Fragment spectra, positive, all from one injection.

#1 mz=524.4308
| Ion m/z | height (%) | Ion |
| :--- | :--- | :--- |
| 54.898 | 4 |  |
| 55.055 | 5 | C4H7+ |
| 85.962 | 4 |  |
| 89.059 | 5 |  |
| 104.071 | 6 | C4H10NO2+ |
| 126.055 | 21 | C6H8NO2+ |
| 128.070 | 6 | C6H10NO2+ |
| 140.849 | 4 |  |
| 157.072 | 6 |  |
| 174.076 | 49 | C7H12NO4+ |
| 336.671 | 4 |  |
| 478.424 | 8 | C30H56NO3+ |
| 506.420 | 100 | C31H56NO4+ |
| 507.424 | 18 |  |
-> Ion formula probably C31H58NO5+. Confidence 0.86. Elutes at 6.5 min.

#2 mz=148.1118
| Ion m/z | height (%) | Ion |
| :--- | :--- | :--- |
| 64.928 | 5 |  |
| 87.044 | 6 |  |
| 104.070 | 5 |  |
| 105.070 | 100 | C8H9+ |
| 106.073 | 4 |  |
| 107.060 | 3 |  |
| 120.965 | 6 |  |
| 123.964 | 25 |  |
| 124.968 | 12 |  |
| 148.112 | 14 | precursor |
-> Ion formula C10H14N+; adduct and structure open. Confidence 0.99. Elutes at 6.4 min.

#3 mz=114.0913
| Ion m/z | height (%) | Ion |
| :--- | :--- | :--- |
| 58.066 | 44 | C3H8N+ |
| 67.029 | 2 |  |
| 69.070 | 3 | C5H9+ |
| 70.065 | 3 | C4H8N+ |
| 71.086 | 9 | C5H11+ |
| 72.045 | 3 | C3H6NO+ |
| 72.081 | 9 | C4H10N+ |
| 79.054 | 4 | C6H7+ |
| 90.001 | 7 |  |
| 91.000 | 6 |  |
| 96.081 | 6 | C6H10N+ |
| 99.006 | 6 |  |
| 100.006 | 6 |  |
| 114.091 | 100 | precursor |
-> Ion formula C6H12NO+; adduct and structure open. Confidence 0.99. Elutes at 6.3 min.

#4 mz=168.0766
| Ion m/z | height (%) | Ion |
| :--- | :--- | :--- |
| 59.061 | 6 | C2H7N2+ |
| 89.060 | 15 |  |
| 109.040 | 4 | C5H5N2O+ |
| 124.087 | 4 | C6H10N3+ |
| 125.082 | 18 |  |
| 126.066 | 26 | C5H8N3O+ |
| 127.050 | 5 | C5H7N2O2+ |
| 127.061 | 4 |  |
| 127.967 | 5 |  |
| 150.066 | 100 | C7H8N3O+ |
| 151.096 | 7 |  |
| 168.077 | 86 | precursor |
-> C7H10N3O2+; most likely C7H9N3O2 as [M+H]+. No structure assigned. Confidence 0.96. Elutes at 6.3 min.
Ranked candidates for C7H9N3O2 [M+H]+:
N-(6-methoxypyrimidin-4-yl)acetamide, COc1cc(NC(C)=O)ncn1: 0.06
CC(=O)c1c(N)nc(C)[nH]c1=O (in silico): 0.04
N-(2-methyl-6-oxo-1H-pyrimidin-4-yl)acetamide, CC(=O)Nc1cc(=O)[nH]c(C)n1 (in silico): 0.03
not listed: 0.87

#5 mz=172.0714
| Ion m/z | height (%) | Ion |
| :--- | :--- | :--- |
| 72.045 | 9 | C3H6NO+ |
| 89.071 | 12 | C3H9N2O+ |
| 100.112 | 4 |  |
| 130.061 | 100 | C4H8N3O2+ |
-> C6H10N3O3+; most likely C6H9N3O3 as [M+H]+. No structure assigned. Confidence 0.91. Elutes at 6.3 min.
Ranked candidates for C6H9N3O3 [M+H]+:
1-[2-(nitromethylidene)imidazolidin-1-yl]ethanone, CC(=O)N1CCNC1=C[N+](=O)[O-]: 0.11
not listed: 0.89

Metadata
Source given for the study: environmental samples
Instrument: Q Exactive
Study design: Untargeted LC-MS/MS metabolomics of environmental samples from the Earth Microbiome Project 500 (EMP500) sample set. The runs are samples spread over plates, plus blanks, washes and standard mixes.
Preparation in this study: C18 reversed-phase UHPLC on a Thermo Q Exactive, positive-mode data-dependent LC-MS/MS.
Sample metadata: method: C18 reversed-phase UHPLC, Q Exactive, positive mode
Project: EMP 500 Metabolomics
